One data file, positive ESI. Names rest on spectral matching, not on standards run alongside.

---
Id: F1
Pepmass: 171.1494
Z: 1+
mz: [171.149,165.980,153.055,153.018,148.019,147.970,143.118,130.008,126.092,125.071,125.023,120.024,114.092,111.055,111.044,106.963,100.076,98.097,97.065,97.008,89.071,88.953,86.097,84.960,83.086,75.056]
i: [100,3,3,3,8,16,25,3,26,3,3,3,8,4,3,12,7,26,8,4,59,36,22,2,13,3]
annotation: ["precursor",null,null,null,null,null,"C7H15N2O+ (C2H4 lost)",null,"C7H12NO+ (C2H7N lost)",null,null,null,"C6H12NO+ (C3H7N lost)",null,null,null,"C5H10NO+ (C4H9N lost)","C6H12N+ (C3H7NO lost)","C6H9O+ (C3H10N2 lost)",null,"C3H9N2O+ (C6H10 lost)",null,"C5H12N+ (C4H7NO lost)",null,"C6H11+ (C3H8N2O lost)","C2H7N2O+ (C7H12 lost)"]
-> Ion C9H19N2O+, likely [M+H]+ of C9H18N2O; structure open. (p = 0.95). RT = 3.8 min

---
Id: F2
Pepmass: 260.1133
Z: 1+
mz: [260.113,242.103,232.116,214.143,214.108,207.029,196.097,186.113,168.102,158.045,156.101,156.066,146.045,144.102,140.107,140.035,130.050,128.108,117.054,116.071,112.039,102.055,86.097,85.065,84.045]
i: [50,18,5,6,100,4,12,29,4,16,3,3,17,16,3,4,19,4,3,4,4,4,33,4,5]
annotation: ["precursor","C11H16NO5+ (H2O lost)",null,null,"C10H16NO4+ (CH2O2 lost)",null,"C10H14NO3+ (CH2O2 + H2O lost)","C9H16NO3+ (C2H2O3 lost)","C9H14NO2+ (C2H4O4 lost)","C6H8NO4+ (C5H10O2 lost)",null,null,"C5H8NO4+ (C6H10O2 lost)","C7H14NO2+ (C4H4O4 lost)",null,null,"C5H8NO3+ (C6H10O3 lost)",null,null,null,"C5H6NO2+ (C6H12O4 lost)",null,"C5H12N+ (C6H6O6 lost)",null,"C4H6NO+ (C7H12O5 lost)"]
-> Ion formula C11H18NO6+; adduct and structure open. Likely class: Carboxylic acids and derivatives. (p = 1.00). RT = 3.6 min

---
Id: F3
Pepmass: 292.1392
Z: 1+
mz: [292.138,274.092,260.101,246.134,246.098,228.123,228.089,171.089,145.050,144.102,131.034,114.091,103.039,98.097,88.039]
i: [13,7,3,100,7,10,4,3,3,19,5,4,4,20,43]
annotation: ["precursor",null,null,"C11H20NO5+ (CH2O2 lost)","C10H16NO6+ (C2H6O lost)","C11H18NO4+ (CH2O2 + H2O lost)",null,null,null,"C7H14NO2+ (C5H8O5 lost)","C5H7O4+ (C7H15NO3 lost)",null,null,"C6H12N+ (C6H10O7 lost)","C3H6NO2+"]
-> Ion C12H22NO7+, likely [M+H]+ of C12H21NO7; structure open. Likely class: Carboxylic acids and derivatives. (p = 0.94). RT = 3.6 min

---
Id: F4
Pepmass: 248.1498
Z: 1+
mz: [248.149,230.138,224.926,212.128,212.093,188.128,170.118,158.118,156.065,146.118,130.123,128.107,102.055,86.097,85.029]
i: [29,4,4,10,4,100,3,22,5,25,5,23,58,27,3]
annotation: ["precursor",null,null,"C11H18NO3+ (2 H2O lost)",null,"C9H18NO3+ (C2H4O2 lost)",null,"C8H16NO2+ (C3H6O3 lost)",null,"C7H16NO2+ (C4H6O3 lost)","C7H16NO+ (C4H6O4 lost)","C7H14NO+ (C4H8O4 lost)","C4H8NO2+ (C7H14O3 lost)","C5H12N+ (C6H10O5 lost)",null]
-> Ion C11H22NO5+, likely [M+H]+ of C11H21NO5; structure open. (p = 0.86). RT = 3.7 min

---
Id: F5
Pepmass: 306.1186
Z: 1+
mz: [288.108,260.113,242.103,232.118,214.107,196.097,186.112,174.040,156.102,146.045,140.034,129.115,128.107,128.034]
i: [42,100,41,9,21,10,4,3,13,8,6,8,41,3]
annotation: ["C12H18NO7+ (H2O lost)","C11H18NO6+ (CH2O2 lost)","C11H16NO5+ (CH2O2 + H2O lost)","C10H18NO5+ (C2H2O3 lost)","C10H16NO4+ (C2H4O4 lost)","C10H14NO3+ (C2H6O5 lost)",null,null,"C8H14NO2+ (C4H6O6 lost)","C5H8NO4+ (C7H12O4 lost)","C6H6NO3+ (C6H14O5 lost)",null,"C7H14NO+ (C5H6O7 lost)",null]
-> Ion formula C12H20NO8+; adduct and structure open. (p = 1.00). RT = 3.7 min

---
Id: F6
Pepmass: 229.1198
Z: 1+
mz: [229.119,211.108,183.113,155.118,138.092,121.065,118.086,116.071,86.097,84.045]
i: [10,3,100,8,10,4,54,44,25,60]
annotation: ["precursor","C10H15N2O3+ (H2O lost)","C9H15N2O2+ (CH2O2 lost)","C8H15N2O+ (C2H2O3 lost)","C8H12NO+ (C2H5NO3 lost)",null,"C5H12NO2+ (C5H5NO2 lost)","C5H10NO2+ (C5H7NO2 lost)","C5H12N+ (C5H5NO4 lost)","C4H6NO+ (C6H11NO3 lost)"]
-> Tentative: Pyroglutamylvaline (C10H16N2O4, [M+H]+), CC(C)C(NC(=O)C1CCC(=O)N1)C(=O)O, or a close isomer. RT = 3.8 min

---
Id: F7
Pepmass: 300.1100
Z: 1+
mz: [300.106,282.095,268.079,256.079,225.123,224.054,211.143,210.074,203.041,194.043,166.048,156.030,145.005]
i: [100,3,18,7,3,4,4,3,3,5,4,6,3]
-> No confident match or formula. RT = 3.7 min

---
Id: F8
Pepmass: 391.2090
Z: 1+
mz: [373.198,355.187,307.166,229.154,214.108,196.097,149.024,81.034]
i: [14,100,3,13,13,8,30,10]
annotation: ["C17H29N2O7+ (H2O lost)","C17H27N2O6+ (2 H2O lost)",null,"C11H21N2O3+ (C6H10O5 lost)","C10H16NO4+ (C7H15NO4 lost)","C10H14NO3+ (C7H17NO5 lost)","C8H5O3+","C5H5O+"]
-> Ion C17H31N2O8+, likely [M+H]+ of C17H30N2O8; structure open. Likely class: Carboxylic acids and derivatives. (p = 0.95). RT = 3.6 min.
Chance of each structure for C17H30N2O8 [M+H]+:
- CC(C)CC(NC(=O)C1CCCN1CC(=O)C(O)C(O)C(O)CO)C(=O)O (in silico), p=11%
- CCC(C)C(NC(=O)C1CCCN1CC(=O)C(O)C(O)C(O)CO)C(=O)O (in silico), p=3%
- none of these, p=86%

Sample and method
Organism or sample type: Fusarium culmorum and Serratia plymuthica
MS platform: Q-Exactive
Preparation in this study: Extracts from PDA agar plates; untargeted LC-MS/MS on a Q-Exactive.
This injection: medium: PDA agar; treatment: co-culture interaction zone
Project: Fusarium - Serratia Interaction
Tags: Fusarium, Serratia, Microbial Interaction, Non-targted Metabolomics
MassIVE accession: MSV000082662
